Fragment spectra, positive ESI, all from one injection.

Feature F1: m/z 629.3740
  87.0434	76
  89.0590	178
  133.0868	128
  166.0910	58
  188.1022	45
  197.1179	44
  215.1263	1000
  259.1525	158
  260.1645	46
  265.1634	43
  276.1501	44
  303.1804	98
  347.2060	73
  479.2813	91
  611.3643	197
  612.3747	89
Ion C29H57O14+, likely [M+H]+ of C29H56O14; structure open. It comes off at 3.9 min.
Ranked candidates for C29H56O14 [M+H]+: O=C(O)CCCCCCCC(=O)OCCOCCOCCOCCOCCOCCOCCOCCOCCOCCO (in silico) 0.20; other 0.80
Peaks: 611.3643 = C29H55O13+ (H2O lost); 479.2813 = C23H43O10+; 347.2060 = C17H31O7+; 303.1804 = C15H27O6+; 265.1634 = C12H25O6+; 259.1525 = C13H23O5+; 215.1263 = C11H19O4+; 197.1179 = C11H17O3+; 89.0590 = C4H9O2+; 87.0434 = C4H7O2+

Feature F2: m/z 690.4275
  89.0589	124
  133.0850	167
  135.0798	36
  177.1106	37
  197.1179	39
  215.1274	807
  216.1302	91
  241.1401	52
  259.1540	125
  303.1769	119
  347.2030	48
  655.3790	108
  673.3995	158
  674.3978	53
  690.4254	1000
Ion C31H64NO15+, likely [M+NH4]+ of C31H60O15; structure open. It comes off at 3.9 min.
Ranked candidates for C31H60O15 [M+NH4]+: O=C(O)CCCCCCCC(=O)OCCOCCOCCOCCOCCOCCOCCOCCOCCOCCOCCO (in silico) 0.19; other 0.81
Peaks: 690.4254 = precursor; 674.3978 = C30H60NO15+ (CH4 lost); 673.3995 = C31H61O15+ (NH3 lost); 259.1540 = C13H23O5+; 215.1274 = C11H19O4+; 197.1179 = C11H17O3+; 135.0798 = C9H11O+; 89.0589 = C4H9O2+

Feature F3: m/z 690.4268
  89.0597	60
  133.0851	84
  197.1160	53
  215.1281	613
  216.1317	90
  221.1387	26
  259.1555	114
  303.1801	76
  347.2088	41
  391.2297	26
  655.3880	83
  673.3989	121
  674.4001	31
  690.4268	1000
Ion C31H64NO15+, likely [M+NH4]+ of C31H60O15; structure open. It comes off at 3.9 min.
Ranked candidates for C31H60O15 [M+NH4]+: O=C(O)CCCCCCCC(=O)OCCOCCOCCOCCOCCOCCOCCOCCOCCOCCOCCO (in silico) 0.19; other 0.81
Peaks: 690.4268 = precursor; 673.3989 = C31H61O15+ (NH3 lost); 655.3880 = C31H59O14+ (H2O + NH3 lost); 303.1801 = C15H27O6+; 259.1555 = C16H21NO2+•; 221.1387 = C10H21O5+; 215.1281 = C11H19O4+; 197.1160 = C11H17O3+; 89.0597 = C4H9O2+

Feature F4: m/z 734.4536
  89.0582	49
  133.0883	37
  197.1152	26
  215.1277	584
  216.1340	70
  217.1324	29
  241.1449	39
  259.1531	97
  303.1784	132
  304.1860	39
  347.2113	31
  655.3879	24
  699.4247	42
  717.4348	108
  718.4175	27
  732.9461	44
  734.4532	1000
Ion C33H68NO16+, likely [M+NH4]+ of C33H64O16; structure open. It comes off at 4.0 min.
Ranked candidates for C33H64O16 [M+NH4]+: O=C(O)CCCCCCCC(=O)OCCOCCOCCOCCOCCOCCOCCOCCOCCOCCOCCOCCO (in silico) 0.19; other 0.81
Peaks: 734.4532 = precursor; 718.4175 = C32H64NO16+ (CH4 lost); 655.3879 = C31H59O14+ (C2H9NO2 lost); 303.1784 = C15H27O6+; 259.1531 = C13H23O5+; 215.1277 = C11H19O4+

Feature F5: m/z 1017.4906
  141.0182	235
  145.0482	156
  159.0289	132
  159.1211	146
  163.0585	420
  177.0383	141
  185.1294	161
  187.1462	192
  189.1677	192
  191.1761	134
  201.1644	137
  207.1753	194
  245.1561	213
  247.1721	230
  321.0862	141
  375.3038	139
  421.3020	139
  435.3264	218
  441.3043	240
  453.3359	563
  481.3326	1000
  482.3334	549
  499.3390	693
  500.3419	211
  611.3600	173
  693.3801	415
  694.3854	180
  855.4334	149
Composition C49H77O22+; not identified further. It comes off at 4.0 min.
Peaks: 855.4334 = C43H67O17+; 693.3801 = C37H57O12+; 499.3390 = C31H47O5+; 481.3326 = C31H45O4+; 453.3359 = C30H45O3+; 441.3043 = C21H45O9+; 435.3264 = C30H43O2+; 375.3038 = C28H39+; 201.1644 = C15H21+; 177.0383 = C6H9O6+; 159.0289 = C6H7O5+; 141.0182 = C6H5O4+

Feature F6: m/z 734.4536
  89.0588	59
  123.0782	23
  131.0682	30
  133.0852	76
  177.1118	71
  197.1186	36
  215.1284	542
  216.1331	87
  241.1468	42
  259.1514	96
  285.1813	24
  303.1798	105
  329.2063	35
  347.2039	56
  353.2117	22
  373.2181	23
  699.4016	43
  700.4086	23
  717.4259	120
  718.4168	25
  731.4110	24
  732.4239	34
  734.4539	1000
Ion C33H68NO16+, likely [M+NH4]+ of C33H64O16; structure open. It comes off at 4.0 min.
Ranked candidates for C33H64O16 [M+NH4]+: O=C(O)CCCCCCCC(=O)OCCOCCOCCOCCOCCOCCOCCOCCOCCOCCOCCOCCO (in silico) 0.19; other 0.81
Peaks: 734.4539 = precursor; 718.4168 = C32H64NO16+ (CH4 lost); 717.4259 = C33H65O16+ (NH3 lost); 700.4086 = C32H62NO15+ (CH6O lost); 353.2117 = C23H29O3+; 347.2039 = C17H31O7+; 303.1798 = C15H27O6+; 215.1284 = C11H19O4+; 177.1118 = C8H17O4+; 89.0588 = C4H9O2+

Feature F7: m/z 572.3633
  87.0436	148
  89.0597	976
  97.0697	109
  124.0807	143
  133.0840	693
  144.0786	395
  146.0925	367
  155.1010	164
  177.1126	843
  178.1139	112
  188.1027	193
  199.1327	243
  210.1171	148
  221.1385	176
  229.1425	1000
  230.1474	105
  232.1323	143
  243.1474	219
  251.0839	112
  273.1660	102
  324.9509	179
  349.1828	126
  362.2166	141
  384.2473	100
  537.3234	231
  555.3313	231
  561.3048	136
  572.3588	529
Composition C26H54NO12+; not identified further. It comes off at 4.1 min.
Peaks: 572.3588 = precursor; 537.3234 = C26H49O11+ (H2O + NH3 lost); 232.1323 = C14H18NO2+; 229.1425 = C12H21O4+; 221.1385 = C10H21O5+; 199.1327 = C11H19O3+; 177.1126 = C8H17O4+; 89.0597 = C4H9O2+; 87.0436 = C4H7O2+

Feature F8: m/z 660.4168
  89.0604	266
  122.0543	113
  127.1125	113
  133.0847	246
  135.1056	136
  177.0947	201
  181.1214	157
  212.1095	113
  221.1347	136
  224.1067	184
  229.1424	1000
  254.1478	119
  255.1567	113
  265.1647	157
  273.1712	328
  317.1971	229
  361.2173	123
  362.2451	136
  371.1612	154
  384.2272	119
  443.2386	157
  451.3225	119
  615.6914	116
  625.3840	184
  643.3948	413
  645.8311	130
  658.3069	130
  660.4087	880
Unknown. It comes off at 4.1 min.

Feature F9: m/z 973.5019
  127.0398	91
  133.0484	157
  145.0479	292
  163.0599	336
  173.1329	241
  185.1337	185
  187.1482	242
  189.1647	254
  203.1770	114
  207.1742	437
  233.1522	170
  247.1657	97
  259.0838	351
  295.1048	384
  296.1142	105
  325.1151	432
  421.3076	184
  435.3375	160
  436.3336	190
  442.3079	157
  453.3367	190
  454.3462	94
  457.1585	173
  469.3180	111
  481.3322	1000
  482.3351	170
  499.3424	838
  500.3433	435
Composition C48H77O20+; not identified further. It comes off at 4.2 min.
Peaks: 500.3433 = C38H44+•; 499.3424 = C31H47O5+; 481.3322 = C31H45O4+; 469.3180 = C26H45O7+; 457.1585 = C35H21O+; 453.3367 = C30H45O3+; 442.3079 = C28H42O4+•; 436.3336 = C30H44O2+•; 421.3076 = C29H41O2+; 233.1522 = C15H21O2+; 207.1742 = C14H23O+; 187.1482 = C14H19+; 173.1329 = C13H17+; 163.0599 = C6H11O5+; 133.0484 = C5H9O4+

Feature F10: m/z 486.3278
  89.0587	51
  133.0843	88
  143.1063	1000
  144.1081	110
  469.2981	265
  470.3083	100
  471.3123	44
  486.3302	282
Ion C22H48NO10+, likely [M+NH4]+ of C22H44O10; structure open. It comes off at 4.2 min.
Ranked candidates for C22H44O10 [M+NH4]+: CCCCCC(=O)OCCOCCOCCOCCOCCOCCOCCOCCO 0.45; other 0.55
Peaks: 486.3302 = precursor; 469.2981 = C22H45O10+ (NH3 lost); 143.1063 = C8H15O2+; 89.0587 = C4H9O2+

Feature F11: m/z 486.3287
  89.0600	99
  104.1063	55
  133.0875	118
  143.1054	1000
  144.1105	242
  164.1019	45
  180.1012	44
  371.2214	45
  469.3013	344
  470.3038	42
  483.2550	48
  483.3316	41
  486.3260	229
Ion C22H48NO10+, likely [M+NH4]+ of C22H44O10; structure open. It comes off at 4.3 min.
Ranked candidates for C22H44O10 [M+NH4]+: CCCCCC(=O)OCCOCCOCCOCCOCCOCCOCCOCCO 0.45; other 0.55
Peaks: 486.3260 = precursor; 469.3013 = C22H45O10+ (NH3 lost); 180.1012 = C10H14NO2+; 143.1054 = C8H15O2+; 89.0600 = C4H9O2+

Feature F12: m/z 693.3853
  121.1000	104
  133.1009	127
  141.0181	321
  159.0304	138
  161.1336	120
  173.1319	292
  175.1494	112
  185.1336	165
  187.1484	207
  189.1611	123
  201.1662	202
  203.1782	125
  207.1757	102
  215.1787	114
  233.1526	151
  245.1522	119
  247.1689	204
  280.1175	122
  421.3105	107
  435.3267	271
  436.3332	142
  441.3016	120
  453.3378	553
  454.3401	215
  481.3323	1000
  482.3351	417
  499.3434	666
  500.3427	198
Ion C37H57O12+, likely [M+H]+ of C37H56O12; structure open. It comes off at 4.3 min.
Peaks: 499.3434 = C31H47O5+; 481.3323 = C31H45O4+; 453.3378 = C30H45O3+; 441.3016 = C28H41O4+; 436.3332 = C30H44O2+•; 435.3267 = C30H43O2+; 421.3105 = C29H41O2+; 247.1689 = C16H23O2+; 245.1522 = C16H21O2+; 233.1526 = C15H21O2+; 215.1787 = C16H23+; 203.1782 = C15H23+; 187.1484 = C14H19+; 173.1319 = C13H17+; 141.0181 = C6H5O4+; 121.1000 = C9H13+

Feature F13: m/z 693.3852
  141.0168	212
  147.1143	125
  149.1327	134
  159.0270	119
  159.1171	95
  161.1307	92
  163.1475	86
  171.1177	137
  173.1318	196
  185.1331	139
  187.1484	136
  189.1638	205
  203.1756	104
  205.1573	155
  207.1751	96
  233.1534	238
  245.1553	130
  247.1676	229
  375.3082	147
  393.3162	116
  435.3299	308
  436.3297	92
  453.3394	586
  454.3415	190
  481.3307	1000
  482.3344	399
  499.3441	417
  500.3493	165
Ion C37H57O12+, likely [M+H]+ of C37H56O12; structure open. It comes off at 4.3 min.
Peaks: 481.3307 = C31H45O4+; 453.3394 = C23H49O8+; 435.3299 = C23H47O7+; 393.3162 = C28H41O+; 375.3082 = C21H43O5+; 247.1676 = C16H23O2+; 233.1534 = C15H21O2+; 207.1751 = C14H23O+; 205.1573 = C14H21O+; 189.1638 = C14H21+; 187.1484 = C14H19+; 185.1331 = C14H17+; 173.1318 = C13H17+; 163.1475 = C12H19+; 159.1171 = C12H15+; 149.1327 = C11H17+

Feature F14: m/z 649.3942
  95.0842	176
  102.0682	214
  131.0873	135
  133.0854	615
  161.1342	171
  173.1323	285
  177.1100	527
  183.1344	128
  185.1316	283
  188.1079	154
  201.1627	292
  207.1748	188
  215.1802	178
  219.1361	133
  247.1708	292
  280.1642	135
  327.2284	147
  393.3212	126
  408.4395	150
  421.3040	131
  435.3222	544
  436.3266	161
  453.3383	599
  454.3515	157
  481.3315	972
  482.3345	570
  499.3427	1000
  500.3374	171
Composition C36H57O10+; not identified further. It comes off at 4.6 min.
Peaks: 499.3427 = C31H47O5+; 481.3315 = C31H45O4+; 453.3383 = C30H45O3+; 393.3212 = C21H45O6+; 215.1802 = C16H23+; 207.1748 = C14H23O+; 201.1627 = C15H21+; 185.1316 = C14H17+; 173.1323 = C13H17+

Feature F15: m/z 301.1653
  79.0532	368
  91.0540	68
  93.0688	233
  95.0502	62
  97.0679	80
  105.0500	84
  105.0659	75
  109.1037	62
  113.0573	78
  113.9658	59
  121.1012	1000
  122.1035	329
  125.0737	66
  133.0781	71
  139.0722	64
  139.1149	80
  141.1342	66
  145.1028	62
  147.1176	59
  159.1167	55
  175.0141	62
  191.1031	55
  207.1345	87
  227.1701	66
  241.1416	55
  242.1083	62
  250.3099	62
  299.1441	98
Composition C15H25O6+; not identified further. It comes off at 4.6 min.
Peaks: 241.1416 = C13H21O4+ (C2H4O2 lost); 159.1167 = C12H15+; 121.1012 = C9H13+; 93.0688 = C7H9+; 91.0540 = C7H7+; 79.0532 = C6H7+

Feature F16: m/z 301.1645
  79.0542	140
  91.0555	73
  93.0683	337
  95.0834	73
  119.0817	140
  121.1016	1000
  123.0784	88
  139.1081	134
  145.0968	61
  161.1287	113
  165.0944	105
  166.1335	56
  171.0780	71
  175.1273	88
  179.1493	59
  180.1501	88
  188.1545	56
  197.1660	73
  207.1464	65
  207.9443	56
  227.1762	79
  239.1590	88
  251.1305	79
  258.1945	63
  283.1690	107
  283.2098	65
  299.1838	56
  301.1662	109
Composition C15H25O6+; not identified further. It comes off at 4.6 min.
Peaks: 301.1662 = precursor; 121.1016 = C9H13+; 79.0542 = C6H7+

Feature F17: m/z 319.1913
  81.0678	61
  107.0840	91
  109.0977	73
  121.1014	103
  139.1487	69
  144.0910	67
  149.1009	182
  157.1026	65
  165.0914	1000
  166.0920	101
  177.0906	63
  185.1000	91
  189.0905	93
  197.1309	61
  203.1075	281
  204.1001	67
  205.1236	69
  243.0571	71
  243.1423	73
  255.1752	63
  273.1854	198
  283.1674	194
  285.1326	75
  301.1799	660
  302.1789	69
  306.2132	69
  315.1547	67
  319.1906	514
Composition C19H27O4+; not identified further. It comes off at 4.6 min.
Peaks: 319.1906 = precursor; 301.1799 = C19H25O3+ (H2O lost); 283.1674 = C19H23O2+ (2 H2O lost); 273.1854 = C18H25O2+ (CH2O2 lost); 255.1752 = C18H23O+ (CH2O2 + H2O lost); 203.1075 = C13H15O2+; 197.1309 = C15H17+; 189.0905 = C12H13O2+; 177.0906 = C11H13O2+; 165.0914 = C10H13O2+; 139.1487 = C10H19+; 121.1014 = C9H13+

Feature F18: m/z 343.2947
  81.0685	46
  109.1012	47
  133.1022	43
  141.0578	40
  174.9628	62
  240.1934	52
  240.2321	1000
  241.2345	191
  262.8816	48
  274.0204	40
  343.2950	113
Composition C19H39N2O3+; not identified further. Likely class: Carboxylic acids and derivatives. It comes off at 4.6 min.
Peaks: 343.2950 = precursor; 240.2321 = C15H30NO+; 109.1012 = C8H13+

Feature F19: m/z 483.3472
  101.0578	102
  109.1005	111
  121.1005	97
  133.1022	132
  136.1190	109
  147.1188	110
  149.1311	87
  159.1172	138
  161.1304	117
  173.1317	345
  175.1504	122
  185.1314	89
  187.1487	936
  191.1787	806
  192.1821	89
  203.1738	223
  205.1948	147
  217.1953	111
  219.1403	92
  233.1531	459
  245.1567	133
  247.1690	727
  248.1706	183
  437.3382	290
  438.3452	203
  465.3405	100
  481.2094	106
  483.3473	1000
Composition C31H47O4+; not identified further. Likely class: Prenol lipids. It comes off at 4.8 min.
Peaks: 483.3473 = precursor; 437.3382 = C30H45O2+ (CH2O2 lost); 247.1690 = C16H23O2+; 233.1531 = C15H21O2+; 217.1953 = C16H25+; 205.1948 = C15H25+; 191.1787 = C14H23+; 187.1487 = C14H19+; 185.1314 = C14H17+; 173.1317 = C13H17+; 159.1172 = C12H15+; 121.1005 = C9H13+; 109.1005 = C8H13+

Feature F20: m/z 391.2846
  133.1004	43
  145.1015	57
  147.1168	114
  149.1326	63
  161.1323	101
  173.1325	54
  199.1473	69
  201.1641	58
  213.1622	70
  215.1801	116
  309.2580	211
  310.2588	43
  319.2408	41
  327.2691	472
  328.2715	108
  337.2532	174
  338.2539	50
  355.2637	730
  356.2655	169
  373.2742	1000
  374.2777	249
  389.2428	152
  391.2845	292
Level 3: C24H38O4 | [M+H]+ | 12-Ketolithocholic acid or isomer | CC(CCC(=O)O)C1CCC2C3CCC4CC(O)CCC4(C)C3CC(=O)C12C. It comes off at 4.9 min.
Peaks: 391.2845 = precursor; 373.2742 = C24H37O3+ (H2O lost); 355.2637 = C24H35O2+ (2 H2O lost); 337.2532 = C24H33O+ (3 H2O lost); 327.2691 = C23H35O+ (CH2O2 + H2O lost); 319.2408 = C24H31+ (H8O4 lost); 309.2580 = C23H33+ (CH6O4 lost); 215.1801 = C16H23+; 213.1622 = C16H21+; 201.1641 = C15H21+; 199.1473 = C15H19+; 173.1325 = C13H17+; 161.1323 = C12H17+; 149.1326 = C11H17+; 147.1168 = C11H15+; 145.1015 = C11H13+

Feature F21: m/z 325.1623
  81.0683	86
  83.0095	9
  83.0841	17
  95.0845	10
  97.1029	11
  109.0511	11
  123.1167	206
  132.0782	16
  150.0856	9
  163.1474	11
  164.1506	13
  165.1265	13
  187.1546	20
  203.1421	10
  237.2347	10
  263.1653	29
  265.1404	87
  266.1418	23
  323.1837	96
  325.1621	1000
Ion C15H26NaO6+, likely [M+Na]+ of C15H26O6; structure open. It comes off at 5.0 min.
Ranked candidates for C15H26O6 [M+Na]+: 2,2-bis(acetyloxymethyl)heptyl acetate, CCCCCC(COC(C)=O)(COC(C)=O)COC(C)=O 0.08; (3,6-diacetyloxy-2,4-dimethylheptyl) acetate, CC(=O)OCC(C)C(OC(C)=O)C(C)CC(C)OC(C)=O 0.08; other 0.84
Peaks: 325.1621 = precursor; 265.1404 = C13H22NaO4+ (C2H4O2 lost); 203.1421 = C14H19O+; 165.1265 = C11H17O+; 163.1474 = C12H19+; 123.1167 = C9H15+; 95.0845 = C7H11+; 83.0095 = C2H4NaO2+

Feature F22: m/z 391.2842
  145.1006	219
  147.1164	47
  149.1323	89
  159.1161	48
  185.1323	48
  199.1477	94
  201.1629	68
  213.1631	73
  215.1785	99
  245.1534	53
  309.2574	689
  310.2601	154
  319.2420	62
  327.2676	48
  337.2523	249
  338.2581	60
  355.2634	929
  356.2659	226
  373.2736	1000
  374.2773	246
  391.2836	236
[M+H]+ of 12-Ketolithocholic acid (C24H38O4); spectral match. CC(CCC(=O)O)C1CCC2C3CCC4CC(O)CCC4(C)C3CC(=O)C12C. It comes off at 5.0 min.
Peaks: 391.2836 = precursor; 373.2736 = C24H37O3+ (H2O lost); 355.2634 = C24H35O2+ (2 H2O lost); 337.2523 = C24H33O+ (3 H2O lost); 327.2676 = C23H35O+ (CH2O2 + H2O lost); 319.2420 = C24H31+ (H8O4 lost); 309.2574 = C23H33+ (CH6O4 lost); 245.1534 = C16H21O2+; 215.1785 = C16H23+; 213.1631 = C16H21+; 201.1629 = C15H21+; 199.1477 = C15H19+; 149.1323 = C11H17+; 145.1006 = C11H13+

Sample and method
Organism or sample type: Homo sapiens
Mass spectrometer: maXis impact HD
Method: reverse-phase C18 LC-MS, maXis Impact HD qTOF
Material: stool (fecal swab)
Extract: 90% ethanol-water
Project: American Gut Phase 1 - Metabolomics
